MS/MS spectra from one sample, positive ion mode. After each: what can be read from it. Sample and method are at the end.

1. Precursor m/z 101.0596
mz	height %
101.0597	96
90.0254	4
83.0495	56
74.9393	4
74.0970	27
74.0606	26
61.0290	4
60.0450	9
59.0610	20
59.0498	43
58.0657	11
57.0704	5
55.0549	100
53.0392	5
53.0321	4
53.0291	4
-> C5H9O2+; most likely C5H8O2 as [M+H]+. No structure assigned. Estimated probability 0.96. Retention time: 7.8 min.
Possible structures for C5H8O2 [M+H]+ (probability): Acetylacetone, CC(=O)CC(C)=O (0.18); 4-Oxopentanal, CC(=O)CCC=O (0.10); Glutaraldehyde, O=CCCCC=O (0.09); something else (0.63)
Peak formulas, by exact mass: 53.0392 C4H5+ (CH4O2 lost); 55.0549 C4H7+ (CH2O2 lost); 57.0704 C4H9+ (CO2 lost); 59.0498 C3H7O+ (C2H2O lost); 83.0495 C5H7O+ (H2O lost); 101.0597 C5H9O2+ (precursor)

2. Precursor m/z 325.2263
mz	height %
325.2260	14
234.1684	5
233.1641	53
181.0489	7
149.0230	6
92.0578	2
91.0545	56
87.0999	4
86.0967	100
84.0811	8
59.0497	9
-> Ion formula C21H29N2O+; adduct and structure open. Estimated probability 1.00. Retention time: 7.8 min.
Peak formulas, by exact mass: 59.0497 C3H7O+; 84.0811 C5H10N+; 86.0967 C5H12N+; 91.0545 C7H7+; 233.1641 C14H21N2O+ (C7H8 lost); 325.2260 C21H29N2O+ (precursor)

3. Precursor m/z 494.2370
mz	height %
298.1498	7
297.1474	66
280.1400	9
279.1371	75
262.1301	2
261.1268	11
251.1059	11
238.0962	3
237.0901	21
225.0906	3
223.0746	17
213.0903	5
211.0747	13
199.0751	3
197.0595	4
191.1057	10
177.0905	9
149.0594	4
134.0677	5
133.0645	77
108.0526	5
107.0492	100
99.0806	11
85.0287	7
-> C25H36NO9+; most likely C25H32O9 as [M+NH4]+. No structure assigned. Estimated probability 0.99. Retention time: 7.8 min.
Possible structures for C25H32O9 [M+NH4]+ (probability): O=C(CCc1ccc(O)cc1)CC(CCc1ccc(O)cc1)OC1OC(CO)C(O)C(O)C1O (0.30); something else (0.70)
Peak formulas, by exact mass: 85.0287 C4H5O2+; 99.0806 C6H11O+; 107.0492 C7H7O+; 133.0645 C9H9O+; 177.0905 C11H13O2+; 191.1057 C12H15O2+; 211.0747 C14H11O2+; 213.0903 C14H13O2+; 223.0746 C15H11O2+; 237.0901 C16H13O2+; 251.1059 C17H15O2+; 261.1268 C19H17O+; 297.1474 C19H21O3+

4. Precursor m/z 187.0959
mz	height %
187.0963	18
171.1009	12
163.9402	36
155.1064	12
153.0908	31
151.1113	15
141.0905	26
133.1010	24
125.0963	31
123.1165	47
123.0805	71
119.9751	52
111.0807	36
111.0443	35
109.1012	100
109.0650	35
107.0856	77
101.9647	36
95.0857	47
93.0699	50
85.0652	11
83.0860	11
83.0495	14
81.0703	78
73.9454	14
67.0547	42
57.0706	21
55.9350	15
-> Ion formula C9H15O4+; adduct and structure open. Estimated probability 0.99. Retention time: 7.9 min.
Peak formulas, by exact mass: 57.0706 C4H9+; 67.0547 C5H7+; 81.0703 C6H9+; 83.0495 C5H7O+; 83.0860 C6H11+; 85.0652 C5H9O+; 93.0699 C7H9+ (C2H6O4 lost); 95.0857 C7H11+ (C2H4O4 lost); 107.0856 C8H11+ (CH4O4 lost); 109.0650 C7H9O+ (C2H6O3 lost); 109.1012 C8H13+ (CH2O4 lost); 111.0443 C6H7O2+ (C3H8O2 lost); 111.0807 C7H11O+ (C2H4O3 lost); 123.0805 C8H11O+ (CH2O2 + H2O lost); 125.0963 C8H13O+ (CH2O3 lost); 141.0905 C8H13O2+ (CH2O2 lost); 187.0963 C9H15O4+ (precursor)

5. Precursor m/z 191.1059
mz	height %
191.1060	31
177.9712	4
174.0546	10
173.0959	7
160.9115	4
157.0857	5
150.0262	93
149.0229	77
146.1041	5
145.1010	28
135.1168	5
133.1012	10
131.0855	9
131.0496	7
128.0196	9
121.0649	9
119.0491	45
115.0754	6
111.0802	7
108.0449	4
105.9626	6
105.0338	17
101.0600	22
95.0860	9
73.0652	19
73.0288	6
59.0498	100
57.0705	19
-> Ion formula C12H15O2+; adduct and structure open. Estimated probability 0.98. Retention time: 7.9 min.
Peak formulas, by exact mass: 57.0705 C4H9+; 59.0498 C3H7O+; 73.0288 C3H5O2+; 73.0652 C4H9O+; 95.0860 C7H11+ (C5H4O2 lost); 101.0600 C5H9O2+ (C7H6 lost); 105.0338 C7H5O+ (C5H10O lost); 111.0802 C7H11O+ (C5H4O lost); 115.0754 C6H11O2+ (C6H4 lost); 119.0491 C8H7O+ (C4H8O lost); 121.0649 C8H9O+ (C4H6O lost); 131.0496 C9H7O+ (C3H8O lost); 131.0855 C10H11+ (C2H4O2 lost); 133.1012 C10H13+ (C2H2O2 lost); 135.1168 C10H15+ (C2O2 lost); 145.1010 C11H13+ (CH2O2 lost); 173.0959 C12H13O+ (H2O lost); 191.1060 C12H15O2+ (precursor)

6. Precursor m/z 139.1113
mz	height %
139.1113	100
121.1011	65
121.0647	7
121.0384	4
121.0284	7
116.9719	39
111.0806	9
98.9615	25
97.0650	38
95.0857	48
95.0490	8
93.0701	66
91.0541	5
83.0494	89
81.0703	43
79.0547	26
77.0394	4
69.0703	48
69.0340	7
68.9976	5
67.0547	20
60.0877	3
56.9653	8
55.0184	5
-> Ion formula C9H15O+; adduct and structure open. Estimated probability 1.00. Retention time: 7.9 min.
Possible structures for C9H14O [M+H]+ (probability): 2,4-Nonadienal, CCCCC=CC=CC=O (0.15); Isophorone, CC1=CC(=O)CC(C)(C)C1 (0.10); CC(C)C1C=CC(=O)CC1 (0.04); something else (0.71)
Peak formulas, by exact mass: 55.0184 C3H3O+ (C6H12 lost); 67.0547 C5H7+ (C4H8O lost); 69.0340 C4H5O+ (C5H10 lost); 69.0703 C5H9+ (C4H6O lost); 77.0394 C6H5+ (C3H10O lost); 79.0547 C6H7+ (C3H8O lost); 81.0703 C6H9+ (C3H6O lost); 83.0494 C5H7O+ (C4H8 lost); 91.0541 C7H7+ (C2H8O lost); 93.0701 C7H9+ (C2H6O lost); 95.0490 C6H7O+ (C3H8 lost); 95.0857 C7H11+ (C2H4O lost); 97.0650 C6H9O+ (C3H6 lost); 111.0806 C7H11O+ (C2H4 lost); 121.1011 C9H13+ (H2O lost); 139.1113 C9H15O+ (precursor)

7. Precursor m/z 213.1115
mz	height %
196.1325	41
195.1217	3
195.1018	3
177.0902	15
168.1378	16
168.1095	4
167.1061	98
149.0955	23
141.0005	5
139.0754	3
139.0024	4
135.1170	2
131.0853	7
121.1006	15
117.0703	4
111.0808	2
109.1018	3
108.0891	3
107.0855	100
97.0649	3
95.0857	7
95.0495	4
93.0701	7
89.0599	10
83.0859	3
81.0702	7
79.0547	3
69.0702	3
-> C11H17O4+; most likely C11H16O4 as [M+H]+. No structure assigned. Estimated probability 0.99. Retention time: 7.9 min.
Peak formulas, by exact mass: 81.0702 C6H9+; 89.0599 C4H9O2+; 93.0701 C7H9+; 95.0495 C6H7O+; 95.0857 C7H11+; 107.0855 C8H11+; 121.1006 C9H13+ (C2H4O4 lost); 131.0853 C10H11+ (CH6O4 lost); 149.0955 C10H13O+ (CH2O2 + H2O lost); 167.1061 C10H15O2+ (CH2O2 lost); 177.0902 C11H13O2+ (2 H2O lost)

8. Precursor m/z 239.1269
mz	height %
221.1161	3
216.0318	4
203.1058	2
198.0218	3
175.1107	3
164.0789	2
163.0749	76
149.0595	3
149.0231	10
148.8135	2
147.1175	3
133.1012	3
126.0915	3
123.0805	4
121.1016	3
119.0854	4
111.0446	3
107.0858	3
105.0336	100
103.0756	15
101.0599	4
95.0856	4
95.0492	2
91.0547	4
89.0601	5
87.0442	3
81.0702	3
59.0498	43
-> C13H19O4+; most likely C13H18O4 as [M+H]+. No structure assigned. Estimated probability 0.97. Retention time: 7.9 min.
Possible structures for C13H18O4 [M+H]+ (probability): 2-[2-(2-methoxyethoxy)ethoxy]-1-phenylethanone, COCCOCCOCC(=O)c1ccccc1 (0.14); 1-(2-hydroxypropoxy)propan-2-yl benzoate, CC(O)COCC(C)OC(=O)c1ccccc1 (0.09); something else (0.77)
Peak formulas, by exact mass: 59.0498 C3H7O+; 89.0601 C4H9O2+; 103.0756 C5H11O2+; 105.0336 C7H5O+; 123.0805 C8H11O+; 163.0749 C10H11O2+ (C3H8O2 lost)

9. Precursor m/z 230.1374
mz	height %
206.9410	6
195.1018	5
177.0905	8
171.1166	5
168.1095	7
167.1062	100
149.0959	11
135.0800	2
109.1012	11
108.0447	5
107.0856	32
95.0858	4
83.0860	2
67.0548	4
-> C11H20NO4+; most likely C11H16O4 as [M+NH4]+. No structure assigned. Estimated probability 0.90. Retention time: 7.9 min.
Peak formulas, by exact mass: 67.0548 C5H7+; 107.0856 C8H11+; 109.1012 C8H13+; 149.0959 C10H13O+ (CH7NO3 lost); 167.1062 C10H15O2+ (CH5NO2 lost); 177.0905 C11H13O2+ (2 H2O + NH3 lost); 195.1018 C11H15O3+ (H2O + NH3 lost)

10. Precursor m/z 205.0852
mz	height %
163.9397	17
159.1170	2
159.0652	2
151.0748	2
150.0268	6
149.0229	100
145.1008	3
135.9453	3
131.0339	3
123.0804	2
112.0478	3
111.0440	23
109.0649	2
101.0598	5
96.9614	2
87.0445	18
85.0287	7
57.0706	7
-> Ion formula C12H13O3+; adduct and structure open. Estimated probability 1.00. Retention time: 7.9 min.
Peak formulas, by exact mass: 57.0706 C4H9+; 85.0287 C4H5O2+; 87.0445 C4H7O2+; 101.0598 C5H9O2+; 111.0440 C6H7O2+ (C6H6O lost); 149.0229 C8H5O3+ (C4H8 lost)

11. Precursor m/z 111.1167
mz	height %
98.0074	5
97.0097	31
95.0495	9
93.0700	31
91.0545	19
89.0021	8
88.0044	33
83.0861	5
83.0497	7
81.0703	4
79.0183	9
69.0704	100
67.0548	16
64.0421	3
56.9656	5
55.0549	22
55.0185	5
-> Ion formula C8H15+; adduct and structure open. Possibly formed in the source. Estimated probability 1.00. Retention time: 7.9 min.
Peak formulas, by exact mass: 55.0549 C4H7+ (C4H8 lost); 67.0548 C5H7+ (C3H8 lost); 69.0704 C5H9+ (C3H6 lost); 83.0861 C6H11+ (C2H4 lost)

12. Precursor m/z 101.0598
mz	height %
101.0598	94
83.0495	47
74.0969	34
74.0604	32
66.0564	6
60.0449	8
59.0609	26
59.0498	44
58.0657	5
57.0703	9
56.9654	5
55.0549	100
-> Ion formula C5H9O2+; adduct and structure open. Possibly formed in the source. Estimated probability 1.00. Retention time: 8.0 min.
Peak formulas, by exact mass: 55.0549 C4H7+ (CH2O2 lost); 57.0703 C4H9+ (CO2 lost); 59.0498 C3H7O+ (C2H2O lost); 83.0495 C5H7O+ (H2O lost); 101.0598 C5H9O2+ (precursor)

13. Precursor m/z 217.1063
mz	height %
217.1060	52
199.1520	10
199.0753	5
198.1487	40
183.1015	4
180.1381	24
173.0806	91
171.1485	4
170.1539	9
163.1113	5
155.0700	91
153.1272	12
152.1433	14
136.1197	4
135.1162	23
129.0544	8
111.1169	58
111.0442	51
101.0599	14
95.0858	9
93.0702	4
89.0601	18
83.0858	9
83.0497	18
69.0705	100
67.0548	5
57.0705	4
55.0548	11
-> Ion formula C10H17O5+; adduct and structure open. Possibly formed in the source. Estimated probability 0.93. Retention time: 8.0 min.
Peak formulas, by exact mass: 55.0548 C4H7+; 57.0705 C4H9+; 67.0548 C5H7+; 69.0705 C5H9+; 83.0497 C5H7O+; 83.0858 C6H11+; 89.0601 C4H9O2+; 93.0702 C7H9+; 95.0858 C7H11+; 101.0599 C5H9O2+; 111.0442 C6H7O2+; 111.1169 C8H15+; 129.0544 C6H9O3+ (C4H8O2 lost); 155.0700 C8H11O3+ (C2H6O2 lost); 173.0806 C8H13O4+ (C2H4O lost); 217.1060 C10H17O5+ (precursor)

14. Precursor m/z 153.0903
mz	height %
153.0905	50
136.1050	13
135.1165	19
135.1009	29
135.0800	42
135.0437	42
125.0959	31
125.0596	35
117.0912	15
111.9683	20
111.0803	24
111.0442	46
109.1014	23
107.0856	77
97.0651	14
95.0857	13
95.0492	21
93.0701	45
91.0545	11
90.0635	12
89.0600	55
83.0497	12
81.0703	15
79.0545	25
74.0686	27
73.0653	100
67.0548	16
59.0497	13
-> Ion formula C9H13O2+; adduct and structure open. Estimated probability 1.00. Retention time: 8.0 min.
Peak formulas, by exact mass: 59.0497 C3H7O+ (C6H6O lost); 67.0548 C5H7+ (C4H6O2 lost); 73.0653 C4H9O+ (C5H4O lost); 79.0545 C6H7+ (C3H6O2 lost); 81.0703 C6H9+ (C3H4O2 lost); 83.0497 C5H7O+ (C4H6O lost); 91.0545 C7H7+ (C2H6O2 lost); 93.0701 C7H9+ (C2H4O2 lost); 95.0492 C6H7O+ (C3H6O lost); 95.0857 C7H11+ (C2H2O2 lost); 97.0651 C6H9O+ (C3H4O lost); 107.0856 C8H11+ (CH2O2 lost); 109.1014 C8H13+ (CO2 lost); 111.0442 C6H7O2+ (C3H6 lost); 111.0803 C7H11O+ (C2H2O lost); 125.0596 C7H9O2+ (C2H4 lost); 125.0959 C8H13O+ (CO lost); 135.0800 C9H11O+ (H2O lost); 153.0905 C9H13O2+ (precursor)

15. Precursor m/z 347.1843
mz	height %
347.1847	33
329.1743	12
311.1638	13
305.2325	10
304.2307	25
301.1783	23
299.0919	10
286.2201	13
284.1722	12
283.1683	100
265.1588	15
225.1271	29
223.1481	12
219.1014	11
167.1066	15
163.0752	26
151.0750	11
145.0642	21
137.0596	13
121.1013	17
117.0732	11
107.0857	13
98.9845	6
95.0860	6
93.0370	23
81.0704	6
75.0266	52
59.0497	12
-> Ion formula C20H27O5+; adduct and structure open. Estimated probability 0.99. Retention time: 8.0 min.
Peak formulas, by exact mass: 59.0497 C3H7O+; 81.0704 C6H9+; 95.0860 C7H11+; 107.0857 C8H11+; 121.1013 C9H13+; 137.0596 C8H9O2+; 145.0642 C10H9O+; 151.0750 C9H11O2+; 163.0752 C10H11O2+; 167.1066 C10H15O2+; 219.1014 C13H15O3+; 223.1481 C17H19+; 225.1271 C16H17O+; 265.1588 C19H21O+ (CH6O4 lost); 283.1683 C19H23O2+ (CH2O2 + H2O lost); 301.1783 C19H25O3+ (CH2O2 lost); 311.1638 C20H23O3+ (2 H2O lost); 329.1743 C20H25O4+ (H2O lost); 347.1847 C20H27O5+ (precursor)

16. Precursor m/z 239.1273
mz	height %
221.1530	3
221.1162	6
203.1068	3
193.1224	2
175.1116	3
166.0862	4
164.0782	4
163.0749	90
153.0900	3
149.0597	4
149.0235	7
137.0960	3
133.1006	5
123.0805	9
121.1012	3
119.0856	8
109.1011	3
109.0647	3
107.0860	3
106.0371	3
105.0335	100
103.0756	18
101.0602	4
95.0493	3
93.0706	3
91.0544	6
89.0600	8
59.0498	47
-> C13H19O4+; most likely C13H18O4 as [M+H]+. No structure assigned. Estimated probability 0.97. Retention time: 8.1 min.
Possible structures for C13H18O4 [M+H]+ (probability): 2-[2-(2-methoxyethoxy)ethoxy]-1-phenylethanone, COCCOCCOCC(=O)c1ccccc1 (0.14); 1-(2-hydroxypropoxy)propan-2-yl benzoate, CC(O)COCC(C)OC(=O)c1ccccc1 (0.09); something else (0.77)
Peak formulas, by exact mass: 59.0498 C3H7O+; 89.0600 C4H9O2+; 91.0544 C7H7+; 101.0602 C5H9O2+; 103.0756 C5H11O2+; 105.0335 C7H5O+; 119.0856 C9H11+; 123.0805 C8H11O+; 133.1006 C10H13+; 149.0597 C9H9O2+ (C4H10O2 lost); 163.0749 C10H11O2+ (C3H8O2 lost); 221.1162 C13H17O3+ (H2O lost)

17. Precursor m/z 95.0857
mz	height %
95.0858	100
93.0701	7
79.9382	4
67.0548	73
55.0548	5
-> Ion formula C7H11+; adduct and structure open. Estimated probability 0.99. Retention time: 8.1 min.
Peak formulas, by exact mass: 55.0548 C4H7+ (C3H4 lost); 67.0548 C5H7+ (C2H4 lost); 95.0858 C7H11+ (precursor)

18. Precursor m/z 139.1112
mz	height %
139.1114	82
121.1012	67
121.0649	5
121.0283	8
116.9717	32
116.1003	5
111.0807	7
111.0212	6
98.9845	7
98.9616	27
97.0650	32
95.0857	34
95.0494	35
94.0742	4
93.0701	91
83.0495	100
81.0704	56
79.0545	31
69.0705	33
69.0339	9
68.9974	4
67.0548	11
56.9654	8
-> Ion formula C9H15O+; adduct and structure open. Estimated probability 1.00. Retention time: 8.1 min.
Peak formulas, by exact mass: 67.0548 C5H7+ (C4H8O lost); 69.0339 C4H5O+ (C5H10 lost); 69.0705 C5H9+ (C4H6O lost); 79.0545 C6H7+ (C3H8O lost); 81.0704 C6H9+ (C3H6O lost); 83.0495 C5H7O+ (C4H8 lost); 93.0701 C7H9+ (C2H6O lost); 95.0494 C6H7O+ (C3H8 lost); 95.0857 C7H11+ (C2H4O lost); 97.0650 C6H9O+ (C3H6 lost); 111.0807 C7H11O+ (C2H4 lost); 121.1012 C9H13+ (H2O lost); 139.1114 C9H15O+ (precursor)

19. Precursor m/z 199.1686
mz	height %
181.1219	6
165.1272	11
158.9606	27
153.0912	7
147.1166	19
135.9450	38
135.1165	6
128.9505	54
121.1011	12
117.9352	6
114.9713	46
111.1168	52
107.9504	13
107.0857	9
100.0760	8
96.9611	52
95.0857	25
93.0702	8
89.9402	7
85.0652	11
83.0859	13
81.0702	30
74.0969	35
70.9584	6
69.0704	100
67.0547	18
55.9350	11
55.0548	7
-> C12H23O2+; most likely C12H22O2 as [M+H]+. No structure assigned. Estimated probability 0.92. Retention time: 8.1 min.
Peak formulas, by exact mass: 55.0548 C4H7+; 67.0547 C5H7+; 69.0704 C5H9+; 81.0702 C6H9+; 83.0859 C6H11+; 85.0652 C5H9O+; 93.0702 C7H9+; 95.0857 C7H11+; 107.0857 C8H11+ (C4H12O2 lost); 111.1168 C8H15+ (C4H8O2 lost); 121.1011 C9H13+ (C3H10O2 lost); 135.1165 C10H15+ (C2H8O2 lost); 147.1166 C11H15+ (CH8O2 lost); 165.1272 C11H17O+ (CH6O lost)

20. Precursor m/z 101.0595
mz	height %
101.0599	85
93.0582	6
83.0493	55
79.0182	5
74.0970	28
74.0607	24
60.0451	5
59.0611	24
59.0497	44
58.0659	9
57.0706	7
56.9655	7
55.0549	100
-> C5H9O2+; most likely C5H8O2 as [M+H]+. No structure assigned. Estimated probability 0.98. Retention time: 8.2 min.
Possible structures for C5H8O2 [M+H]+ (probability): Acetylacetone, CC(=O)CC(C)=O (0.19); 4-Oxopentanal, CC(=O)CCC=O (0.10); Glutaraldehyde, O=CCCCC=O (0.09); something else (0.62)
Peak formulas, by exact mass: 55.0549 C4H7+ (CH2O2 lost); 57.0706 C4H9+ (CO2 lost); 59.0497 C3H7O+ (C2H2O lost); 83.0493 C5H7O+ (H2O lost); 101.0599 C5H9O2+ (precursor)

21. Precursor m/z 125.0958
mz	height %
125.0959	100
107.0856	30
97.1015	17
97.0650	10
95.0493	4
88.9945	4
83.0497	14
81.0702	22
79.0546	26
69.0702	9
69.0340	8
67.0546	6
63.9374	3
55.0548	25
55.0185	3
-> Ion formula C8H13O+; adduct and structure open. Estimated probability 1.00. Retention time: 8.2 min.
Peak formulas, by exact mass: 55.0185 C3H3O+ (C5H10 lost); 55.0548 C4H7+ (C4H6O lost); 67.0546 C5H7+ (C3H6O lost); 69.0340 C4H5O+ (C4H8 lost); 69.0702 C5H9+ (C3H4O lost); 79.0546 C6H7+ (C2H6O lost); 81.0702 C6H9+ (C2H4O lost); 83.0497 C5H7O+ (C3H6 lost); 95.0493 C6H7O+ (C2H6 lost); 97.0650 C6H9O+ (C2H4 lost); 97.1015 C7H13+ (CO lost); 107.0856 C8H11+ (H2O lost); 125.0959 C8H13O+ (precursor)

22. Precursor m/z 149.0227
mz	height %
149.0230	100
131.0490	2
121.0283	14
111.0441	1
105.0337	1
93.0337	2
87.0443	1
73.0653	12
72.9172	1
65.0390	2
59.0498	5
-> Ion formula C8H5O3+; adduct and structure open. Estimated probability 1.00. Retention time: 8.2 min.
Peak formulas, by exact mass: 65.0390 C5H5+ (C3O3 lost); 93.0337 C6H5O+ (C2O2 lost); 105.0337 C7H5O+ (CO2 lost); 121.0283 C7H5O2+ (CO lost); 149.0230 C8H5O3+ (precursor)

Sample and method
The study covers: Bacteria, Fungi
Mass spectrometer: Q Exactive Plus
Sample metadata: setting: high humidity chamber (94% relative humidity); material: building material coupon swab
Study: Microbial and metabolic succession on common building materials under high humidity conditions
Tags: metabolomics, built environment
Accession: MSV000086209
